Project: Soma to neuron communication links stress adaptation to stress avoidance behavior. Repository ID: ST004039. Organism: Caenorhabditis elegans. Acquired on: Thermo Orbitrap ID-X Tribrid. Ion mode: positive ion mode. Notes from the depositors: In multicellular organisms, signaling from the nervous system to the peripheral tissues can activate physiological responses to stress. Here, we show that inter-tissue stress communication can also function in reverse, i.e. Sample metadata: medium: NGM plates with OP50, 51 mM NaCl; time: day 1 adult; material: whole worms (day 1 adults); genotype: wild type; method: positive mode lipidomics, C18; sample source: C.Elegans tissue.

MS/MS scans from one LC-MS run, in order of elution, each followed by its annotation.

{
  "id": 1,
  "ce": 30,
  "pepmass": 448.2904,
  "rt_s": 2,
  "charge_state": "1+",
  "ms2": [[169.0858, 8.4, "C9H13O3+"], [157.0854, 5.4, "C8H13O3+"], [125.0598, 4.1, "C7H9O2+"], [123.0802, 13.3, "C8H11O+"], [115.0750, 10.9, "C6H11O2+"], [113.0594, 13.5, "C6H9O2+"], [111.0805, 7.5, "C7H11O+"], [111.0439, 4.0], [109.1011, 4.6, "C8H13+"], [109.0645, 6.9, "C7H9O+"], [102.1275, 7.5, "C6H16N+"], [101.0596, 11.6, "C5H9O2+"], [99.0439, 19.3, "C5H7O2+"], [97.0645, 19.1, "C6H9O+"], [95.0854, 7.3, "C7H11+"], [88.1119, 100.0, "C5H14N+"], [74.0965, 6.9, "C4H12N+"], [59.0603, 11.6]]
}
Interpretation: Ion formula probably C22H42NO8+.

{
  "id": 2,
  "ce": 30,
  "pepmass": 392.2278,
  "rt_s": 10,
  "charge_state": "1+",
  "ms2": [[169.0860, 18.2, "C9H13O3+"], [157.0858, 14.4, "C8H13O3+"], [150.0265, 25.4], [149.0232, 49.9, "C8H5O3+"], [137.0962, 12.3, "C9H13O+"], [131.0701, 16.4, "C6H11O3+"], [123.0801, 31.0, "C8H11O+"], [115.0751, 26.4, "C6H11O2+"], [113.0595, 61.6, "C6H9O2+"], [111.0803, 17.4, "C7H11O+"], [109.0646, 24.3, "C7H9O+"], [101.0595, 35.9, "C5H9O2+"], [99.0439, 46.3, "C5H7O2+"], [97.0646, 65.1, "C6H9O+"], [95.0853, 14.3, "C7H11+"], [88.1119, 100.0], [74.0965, 15.7], [69.0698, 11.8, "C5H9+"]]
}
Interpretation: Ion formula C18H34NO8+; adduct and structure open.

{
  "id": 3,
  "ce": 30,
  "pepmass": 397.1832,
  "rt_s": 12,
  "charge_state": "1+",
  "ms2": [[267.1209, 93.1], [187.0364, 84.6], [151.1478, 93.0, "C11H19+"], [136.1404, 82.9], [109.1004, 100.0, "C8H13+"]]
}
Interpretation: C18H30NaO8+; most likely C18H30O8 as [M+Na]+. No structure assigned. This ion alone may not settle the call.

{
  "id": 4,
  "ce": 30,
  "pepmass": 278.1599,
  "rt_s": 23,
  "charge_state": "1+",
  "ms2": [[143.0703, 24.6, "C7H11O3+ loss of C5H13NO3"], [125.0589, 24.1, "C7H9O2+ loss of C5H15NO4"], [115.0755, 100.0, "C6H11O2+ loss of C6H13NO4"], [104.9922, 30.4], [97.0648, 63.8, "C6H9O+ loss of C6H15NO5"], [54.0442, 23.1]]
}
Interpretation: Ion formula C12H24NO6+; adduct and structure open.

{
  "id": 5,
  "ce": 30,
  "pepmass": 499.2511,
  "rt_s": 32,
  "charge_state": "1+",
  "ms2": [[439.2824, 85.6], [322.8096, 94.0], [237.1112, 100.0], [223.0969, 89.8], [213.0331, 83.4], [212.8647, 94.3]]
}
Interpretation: Unknown.

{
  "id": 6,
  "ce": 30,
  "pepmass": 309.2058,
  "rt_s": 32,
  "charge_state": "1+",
  "ms2": [[250.9030, 92.4], [111.0799, 96.7, "C7H11O+ loss of C11H18O3"], [109.1002, 100.0, "C8H13+"]]
}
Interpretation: Ion formula C18H29O4+; adduct and structure open.

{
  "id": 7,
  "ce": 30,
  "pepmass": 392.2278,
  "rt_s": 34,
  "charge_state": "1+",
  "ms2": [[169.0857, 20.9, "C9H13O3+"], [157.0858, 14.9, "C8H13O3+"], [150.0264, 21.6], [149.0232, 59.6, "C8H5O3+"], [131.0700, 19.5, "C6H11O3+"], [123.0802, 32.6, "C8H11O+"], [115.0752, 32.6, "C6H11O2+"], [113.0595, 64.8, "C6H9O2+"], [111.0803, 21.6, "C7H11O+"], [109.0645, 23.0, "C7H9O+"], [101.0595, 42.9, "C5H9O2+"], [99.0439, 56.2, "C5H7O2+"], [97.0646, 71.6, "C6H9O+"], [95.0854, 19.0, "C7H11+"], [88.1119, 100.0], [74.0963, 16.8], [59.0603, 16.3], [59.0491, 13.9, "C3H7O+"]]
}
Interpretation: Ion formula C18H34NO8+; adduct and structure open.

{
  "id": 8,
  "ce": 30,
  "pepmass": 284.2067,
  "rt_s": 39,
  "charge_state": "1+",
  "ms2": [[267.1794, 7.3, "C12H27O6+ loss of NH3"], [252.1339, 8.3], [152.0564, 25.2], [147.1014, 33.9, "C7H15O3+ loss of C5H15NO3"], [133.0857, 5.4, "C6H13O3+ loss of C6H17NO3"], [128.0704, 24.0], [103.0751, 100.0, "C5H11O2+ loss of C7H19NO4"], [89.0593, 4.7, "C4H9O2+ loss of C8H21NO4"], [59.0491, 56.0, "C3H7O+"]]
}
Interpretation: Ion formula C12H30NO6+; adduct and structure open. Class: Organooxygen compounds.

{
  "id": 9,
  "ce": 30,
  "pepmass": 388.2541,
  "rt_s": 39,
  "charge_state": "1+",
  "ms2": [[371.2263, 10.7, "C16H35O9+ loss of NH3"], [240.1909, 4.4], [177.1118, 28.7, "C8H17O4+"], [174.1129, 11.1, "C8H16NO3+"], [169.0871, 4.2], [133.0856, 85.5, "C6H13O3+"], [89.0595, 100.0, "C4H9O2+"], [88.1119, 27.7]]
}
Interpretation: Ion formula C16H38NO9+; adduct and structure open. Class: Organooxygen compounds.

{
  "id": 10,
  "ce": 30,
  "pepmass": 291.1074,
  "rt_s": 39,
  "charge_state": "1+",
  "ms2": [[159.0649, 100.0, "C7H11O4+ loss of C5H8O4"], [159.0291, 4.9, "C6H7O5+ loss of C6H12O3"], [115.0393, 3.8], [99.0437, 25.9, "C5H7O2+ loss of C7H12O6"], [58.0796, 3.4]]
}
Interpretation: C12H19O8+; most likely C12H18O8 as [M+H]+. No structure assigned.

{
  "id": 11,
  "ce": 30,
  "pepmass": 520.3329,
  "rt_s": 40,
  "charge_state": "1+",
  "ms2": [[177.1121, 17.8, "C8H17O4+"], [140.0011, 7.9], [133.0856, 100.0, "C6H13O3+"], [118.1223, 18.0], [113.0594, 57.8, "C6H9O2+"], [102.1278, 26.5], [89.0595, 95.6, "C4H9O2+"], [88.1119, 8.6], [60.0809, 8.1]]
}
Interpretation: Ion formula C22H50NO12+; adduct and structure open. Class: Organooxygen compounds.

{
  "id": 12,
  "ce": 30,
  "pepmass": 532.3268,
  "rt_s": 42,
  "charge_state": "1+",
  "ms2": [[118.1224, 100.0, "C6H16NO+"], [118.0864, 4.4, "C5H12NO2+"], [100.1118, 15.7, "C6H14N+"]]
}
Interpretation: Ion formula probably C30H46NO7+. This ion alone may not settle the call.
